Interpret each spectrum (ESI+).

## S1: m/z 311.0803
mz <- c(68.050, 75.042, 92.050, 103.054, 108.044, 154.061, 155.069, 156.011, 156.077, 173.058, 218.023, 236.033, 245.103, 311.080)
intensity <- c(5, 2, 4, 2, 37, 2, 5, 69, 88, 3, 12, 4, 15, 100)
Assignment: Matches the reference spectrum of Sulfadimethoxine. Formula C12H14N4O4S, ion [M+H]+, structure COc1cc(NS(=O)(=O)c2ccc(N)cc2)nc(OC)n1. Alternative with the same formula: Sulfadoxine (COc1ncnc(NS(=O)(=O)c2ccc(N)cc2)c1OC). Compound class: Benzenoids > Benzene and substituted derivatives. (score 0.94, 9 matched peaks). RT 3.7 min.
Annotated peaks: 311.080 C12H15N4O4S+ (precursor); 245.103 C12H13N4O2+; 218.023 C6H8N3O4S+; 156.077 C6H10N3O2+; 156.011 C6H6NO2S+; 154.061 C6H8N3O2+; 108.044 C6H6NO+; 92.050 C6H6N+

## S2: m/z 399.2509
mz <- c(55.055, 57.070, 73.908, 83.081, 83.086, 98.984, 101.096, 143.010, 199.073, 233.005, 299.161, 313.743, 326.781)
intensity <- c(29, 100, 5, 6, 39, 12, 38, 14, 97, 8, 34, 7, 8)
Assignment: C18H39O7P, seen as [M+H]+; assigned to Tri(butoxyethyl)phosphate, CCCCOCCOP(=O)(OCCOCCCC)OCCOCCCC. Likely class: Organic phosphoric acids and derivatives. Estimated probability 0.96. RT 6.5 min.
Possible structures for C18H39O7P [M+H]+ (probability): Tri(butoxyethyl)phosphate, CCCCOCCOP(=O)(OCCOCCCC)OCCOCCCC, p=0.96; not listed, p=0.04
Annotated peaks: 299.161 C12H28O6P+ (piece *OP(=O)(OCCOCCCC)OCCOCCCC); 199.073 C6H16O5P+; 143.010 C2H8O5P+; 101.096 C6H13O+ (piece *CCOCCCC); 98.984 H4O4P+; 83.086 C6H11+; 57.070 C4H9+ (piece *CCCC); 55.055 C4H7+

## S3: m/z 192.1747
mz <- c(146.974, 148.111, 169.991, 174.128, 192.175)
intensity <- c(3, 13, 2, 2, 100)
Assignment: Ion formula C13H22N+; adduct and structure open. Estimated probability 0.96. RT 7.0 min.
Annotated peaks: 192.175 C13H22N+ (precursor); 148.111 C10H14N+

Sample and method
Mass spectrometer: Q Exactive
Study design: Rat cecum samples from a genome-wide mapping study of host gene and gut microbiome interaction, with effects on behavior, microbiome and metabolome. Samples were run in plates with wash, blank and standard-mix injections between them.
Run type: blank
Method: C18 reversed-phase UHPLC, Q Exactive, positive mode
Dataset: SEED - Rat Cecum
